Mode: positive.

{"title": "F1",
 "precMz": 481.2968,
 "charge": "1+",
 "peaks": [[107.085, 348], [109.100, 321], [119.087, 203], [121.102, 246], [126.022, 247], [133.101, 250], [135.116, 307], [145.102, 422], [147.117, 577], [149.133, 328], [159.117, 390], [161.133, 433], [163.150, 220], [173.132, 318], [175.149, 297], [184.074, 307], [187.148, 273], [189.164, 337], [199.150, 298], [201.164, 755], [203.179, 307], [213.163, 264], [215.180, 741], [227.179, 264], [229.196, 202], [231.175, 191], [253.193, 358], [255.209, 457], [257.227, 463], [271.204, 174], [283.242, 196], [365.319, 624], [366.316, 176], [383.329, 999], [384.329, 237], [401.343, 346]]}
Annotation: Main product ions: 383.329 C27H43O+, 215.180 C16H23+, 201.164 C15H21+, 147.117 C11H15+. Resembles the [M+H-2H2O]+ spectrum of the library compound (CC(CCC(CCO)OS(=O)(=O)O)C1CCC2C3C(O)CC4CC(O)CCC4(C)C3CC(O)C12C, m/z 483.2775); the precursor differs by +CH2 -O. That gives C27H45O5S+. The link is tentative. Retention time: 5.3 min.

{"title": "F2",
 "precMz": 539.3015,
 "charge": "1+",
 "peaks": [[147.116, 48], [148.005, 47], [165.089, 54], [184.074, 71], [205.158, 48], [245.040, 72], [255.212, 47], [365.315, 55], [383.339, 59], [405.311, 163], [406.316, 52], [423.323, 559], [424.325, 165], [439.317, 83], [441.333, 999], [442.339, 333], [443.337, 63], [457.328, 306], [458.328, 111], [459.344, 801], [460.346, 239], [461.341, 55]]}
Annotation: Fragments: 459.344 C27H48NaO4+, 457.328 C27H46NaO4+, 441.333 C27H46NaO3+, 423.323 C24H48NaO2S+, 205.158 C14H21O+, 147.116 C11H15+. Ion C27H48NaO7S+, likely [M+Na]+ of C27H48O7S; structure open. (p = 0.94). Retention time: 5.4 min.
Candidates for C27H48O7S [M+Na]+, with the chance of each: 7% CC(C)C(CCC(C)C1CC(O)C2C3CC(O)C4CC(O)CCC4(C)C3CCC12C)OS(=O)(=O)O; 3% CC(C)C(CCC(C)C1CCC2C3C(O)CC4CC(O)CCC4(C)C3CC(O)C12C)OS(=O)(=O)O (in silico); 90% none of these

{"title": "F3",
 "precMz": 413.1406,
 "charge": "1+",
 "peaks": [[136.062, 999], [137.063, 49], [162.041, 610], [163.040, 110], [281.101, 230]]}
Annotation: [M+H]+ of N6-Threonylcarbamoyladenosine (C15H20N6O8); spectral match. CC(O)C(NC(=O)Nc1ncnc2c1ncn2C1OC(CO)C(O)C1O)C(=O)O. Retention time: 2.3 min.

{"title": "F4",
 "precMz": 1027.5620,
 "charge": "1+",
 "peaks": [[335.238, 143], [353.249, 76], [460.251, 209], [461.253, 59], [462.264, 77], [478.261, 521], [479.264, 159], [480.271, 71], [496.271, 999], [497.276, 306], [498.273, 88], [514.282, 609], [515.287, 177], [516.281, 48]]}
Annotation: The ion is C52H87N2O14S2+. (p = 0.99). Retention time: 3.9 min.

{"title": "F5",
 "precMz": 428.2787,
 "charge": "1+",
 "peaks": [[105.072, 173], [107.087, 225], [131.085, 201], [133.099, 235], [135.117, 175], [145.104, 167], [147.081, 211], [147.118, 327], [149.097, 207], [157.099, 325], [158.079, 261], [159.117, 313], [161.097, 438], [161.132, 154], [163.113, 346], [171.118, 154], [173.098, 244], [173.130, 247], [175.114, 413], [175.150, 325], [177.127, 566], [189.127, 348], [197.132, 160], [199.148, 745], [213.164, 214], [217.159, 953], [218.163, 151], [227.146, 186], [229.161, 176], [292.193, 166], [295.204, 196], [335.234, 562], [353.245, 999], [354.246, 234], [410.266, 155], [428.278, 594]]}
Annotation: Fragments: 353.245 C24H33O2+, 217.159 C15H21O+. The ion is C26H38NO4+. (p = 0.94). Retention time: 5.3 min.
Candidates, with the chance of each: 9% CC(CCC(=O)NCC(=O)O)C1CCC2C3C=CC4=CC(=O)CCC4(C)C3CCC12C as [M+H]+ (in silico); 3% CC(CCC(=O)NCC(=O)O)C1CCC2C3C(O)C(O)C4CC(=O)CCC4(C)C3CCC12C as [M+H-2H2O]+ (in silico); 88% none of these

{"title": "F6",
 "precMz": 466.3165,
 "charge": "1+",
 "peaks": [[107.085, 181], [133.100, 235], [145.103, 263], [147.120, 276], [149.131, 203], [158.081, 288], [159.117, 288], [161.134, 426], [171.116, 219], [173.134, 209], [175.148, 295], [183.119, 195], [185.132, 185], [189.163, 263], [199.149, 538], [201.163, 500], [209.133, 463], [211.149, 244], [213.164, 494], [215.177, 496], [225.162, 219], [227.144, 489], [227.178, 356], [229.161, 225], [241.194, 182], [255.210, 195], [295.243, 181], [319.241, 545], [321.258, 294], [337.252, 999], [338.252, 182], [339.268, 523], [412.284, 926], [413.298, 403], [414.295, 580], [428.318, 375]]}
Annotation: Assigned ions: 412.284 C26H38NO3+, 339.268 C24H35O+, 337.252 C24H33O+, 319.241 C24H31+, 201.163 C15H21+, 199.149 C15H19+. Best ion formula, uncertain: C26H44NO6+. (p = 0.89). Retention time: 5.2 min.

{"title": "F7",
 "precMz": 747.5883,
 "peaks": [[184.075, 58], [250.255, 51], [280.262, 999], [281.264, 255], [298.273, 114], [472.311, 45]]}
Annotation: No annotation. Retention time: 5.2 min.

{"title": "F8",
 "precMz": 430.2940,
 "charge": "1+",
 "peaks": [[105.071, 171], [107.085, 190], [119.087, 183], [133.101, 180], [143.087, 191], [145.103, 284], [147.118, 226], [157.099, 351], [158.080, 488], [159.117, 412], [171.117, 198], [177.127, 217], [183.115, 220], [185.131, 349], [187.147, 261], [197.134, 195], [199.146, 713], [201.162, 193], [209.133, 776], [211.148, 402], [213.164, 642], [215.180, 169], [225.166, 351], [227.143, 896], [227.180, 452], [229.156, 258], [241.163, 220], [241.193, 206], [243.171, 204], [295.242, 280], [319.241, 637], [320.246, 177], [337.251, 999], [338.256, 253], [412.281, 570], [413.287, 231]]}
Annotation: The ion is C26H40NO4+. Class: Steroids and steroid derivatives. (p = 1.00). Retention time: 4.6 min.

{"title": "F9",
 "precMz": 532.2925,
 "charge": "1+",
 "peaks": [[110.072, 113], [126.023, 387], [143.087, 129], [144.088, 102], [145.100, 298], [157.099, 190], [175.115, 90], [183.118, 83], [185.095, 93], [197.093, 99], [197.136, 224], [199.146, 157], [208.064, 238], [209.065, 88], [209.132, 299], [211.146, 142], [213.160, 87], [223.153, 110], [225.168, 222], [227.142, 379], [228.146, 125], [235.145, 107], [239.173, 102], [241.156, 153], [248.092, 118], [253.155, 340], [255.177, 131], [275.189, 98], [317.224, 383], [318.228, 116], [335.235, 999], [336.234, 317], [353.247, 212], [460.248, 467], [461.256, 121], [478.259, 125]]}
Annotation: Main product ions: 335.235 C24H31O+, 317.224 C24H29+, 126.023 C2H8NO3S+. Ion C26H46NO8S+, likely [M+H]+ of C26H45NO8S; structure open. (p = 0.94). Retention time: 3.6 min.
Candidates for C26H45NO8S [M+H]+, with the chance of each: 4% CC(CCC(=O)NCCS(=O)(=O)O)C1CCC2(O)C3C(O)CC4CC(O)CC(O)C4(C)C3CCC12C; 3% CC(CCC(=O)NCCS(=O)(=O)O)C1CCC2C3C(O)C(O)C4CC(O)CCC4(C)C3CC(O)C12C (in silico); 3% CC(CCC(=O)NCCS(=O)(=O)O)C1CCC2C3C(O)CC4CC(O)CC(O)C4(C)C3CC(O)C12C (in silico); 90% none of these

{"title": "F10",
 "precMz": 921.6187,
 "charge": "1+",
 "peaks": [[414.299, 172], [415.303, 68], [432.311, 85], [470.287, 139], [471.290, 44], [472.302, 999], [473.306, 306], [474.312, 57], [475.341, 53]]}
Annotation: The ion is C52H86N2NaO10+. (p = 0.99). Retention time: 5.1 min.

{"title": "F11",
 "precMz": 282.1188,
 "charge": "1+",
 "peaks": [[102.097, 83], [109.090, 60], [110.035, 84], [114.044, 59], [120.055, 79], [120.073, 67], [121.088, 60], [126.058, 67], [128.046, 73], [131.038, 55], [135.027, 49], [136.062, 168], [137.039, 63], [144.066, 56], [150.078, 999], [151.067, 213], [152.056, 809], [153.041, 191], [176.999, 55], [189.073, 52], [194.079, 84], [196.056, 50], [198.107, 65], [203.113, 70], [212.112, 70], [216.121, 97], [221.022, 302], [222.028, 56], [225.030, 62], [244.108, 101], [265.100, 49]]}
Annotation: Assigned ions: 153.041 C5H5N4O2+, 152.056 C5H6N5O+, 150.078 C6H8N5+. The ion is C11H16N5O4+. (p = 0.92). Retention time: 0.6 min.

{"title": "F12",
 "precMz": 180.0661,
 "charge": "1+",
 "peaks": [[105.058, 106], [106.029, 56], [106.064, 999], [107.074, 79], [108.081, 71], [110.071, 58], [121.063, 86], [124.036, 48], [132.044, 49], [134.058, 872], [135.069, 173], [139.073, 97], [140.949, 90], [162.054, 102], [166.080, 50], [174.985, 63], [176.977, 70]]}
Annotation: Main product ions: 162.054 C9H8NO2+, 134.058 C8H8NO+, 132.044 C8H6NO+, 108.081 C7H10N+, 106.064 C7H8N+, 106.029 C6H4NO+. Ion C9H10NO3+, likely [M+H]+ of C9H9NO3; structure open. (p = 0.95). Retention time: 3.4 min.
Candidates for C9H9NO3 [M+H]+, with the chance of each: 5% O=C(O)CCC(=O)c1cccnc1; 5% 3-(4-aminophenyl)pyruvic acid, Nc1ccc(CC(=O)C(=O)O)cc1; 90% none of these

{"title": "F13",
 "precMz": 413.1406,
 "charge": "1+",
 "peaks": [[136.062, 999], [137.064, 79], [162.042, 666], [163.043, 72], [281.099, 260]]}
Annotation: Diagnostic: 136.062 protonated adenine. Neutral formula C15H20N6O8 ([M+H]+); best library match N6-Threonylcarbamoyladenosine, SMILES CC(O)C(NC(=O)Nc1ncnc2c1ncn2C1OC(CO)C(O)C1O)C(=O)O. Regioisomers cannot be ruled out by MS2. Retention time: 2.3 min.

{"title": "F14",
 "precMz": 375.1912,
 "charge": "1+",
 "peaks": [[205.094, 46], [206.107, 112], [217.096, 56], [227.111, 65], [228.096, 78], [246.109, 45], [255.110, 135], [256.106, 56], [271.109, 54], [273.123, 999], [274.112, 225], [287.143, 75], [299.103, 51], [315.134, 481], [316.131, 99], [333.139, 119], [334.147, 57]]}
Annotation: Fragment formulas: 315.134 C17H19N2O4+, 273.123 C15H17N2O3+, 271.109 C15H15N2O3+, 217.096 C12H13N2O2+. The ion is C20H27N2O5+. (p = 0.92). Retention time: 3.8 min.

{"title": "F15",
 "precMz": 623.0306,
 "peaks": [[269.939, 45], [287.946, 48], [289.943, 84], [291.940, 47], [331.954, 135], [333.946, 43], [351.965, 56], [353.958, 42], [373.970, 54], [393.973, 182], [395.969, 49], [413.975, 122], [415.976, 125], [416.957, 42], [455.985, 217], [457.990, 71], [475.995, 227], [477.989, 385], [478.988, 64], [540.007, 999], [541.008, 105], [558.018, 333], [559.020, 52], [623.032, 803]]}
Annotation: Unknown. Retention time: 5.2 min.

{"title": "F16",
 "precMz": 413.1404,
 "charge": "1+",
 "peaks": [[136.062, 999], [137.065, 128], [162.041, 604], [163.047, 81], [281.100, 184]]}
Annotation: Level 3: C15H20N6O8 | [M+H]+ | N6-Threonylcarbamoyladenosine or isomer | CC(O)C(NC(=O)Nc1ncnc2c1ncn2C1OC(CO)C(O)C1O)C(=O)O. Retention time: 2.3 min.

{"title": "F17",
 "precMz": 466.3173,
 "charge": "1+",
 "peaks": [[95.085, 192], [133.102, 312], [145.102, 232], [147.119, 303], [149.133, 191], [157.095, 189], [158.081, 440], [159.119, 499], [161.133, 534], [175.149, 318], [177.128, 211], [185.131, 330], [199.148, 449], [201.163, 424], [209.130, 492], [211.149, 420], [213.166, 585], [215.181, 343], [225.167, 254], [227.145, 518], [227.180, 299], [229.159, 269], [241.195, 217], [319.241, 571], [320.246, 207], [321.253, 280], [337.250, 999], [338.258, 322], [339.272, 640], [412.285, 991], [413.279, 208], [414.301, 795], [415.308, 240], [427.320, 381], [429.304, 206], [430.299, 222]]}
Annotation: Fragment formulas: 412.285 C26H38NO3+, 337.250 C24H33O+. Tentative: glycocholic acid (C26H43NO6, [M+H]+), CC(CCC(=O)NCC(=O)O)C1CCC2C3C(O)CC4CC(O)CCC4(C)C3CC(O)C12C, or a close isomer. Ambiguous: glycohyocholic acid (CC(CCC(=O)NCC(=O)O)C1CCC2C3C(O)C(O)C4CC(O)CCC4(C)C3CCC12C) fits too. Retention time: 5.2 min.

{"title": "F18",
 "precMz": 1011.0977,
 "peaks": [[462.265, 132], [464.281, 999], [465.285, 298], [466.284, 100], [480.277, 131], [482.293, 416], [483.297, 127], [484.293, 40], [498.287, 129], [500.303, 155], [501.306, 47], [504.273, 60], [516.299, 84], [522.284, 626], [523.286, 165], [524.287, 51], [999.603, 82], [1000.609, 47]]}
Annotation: Unassigned. Retention time: 4.4 min.

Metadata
Source given for the study: animalia
Mass spectrometer: maXis
Preparation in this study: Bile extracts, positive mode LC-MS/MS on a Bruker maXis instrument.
Material: bile
Method: positive mode LC-MS/MS, maXis
Data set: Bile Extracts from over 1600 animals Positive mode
Tags: Bile Acids, Animals, Bile Salts
Accession: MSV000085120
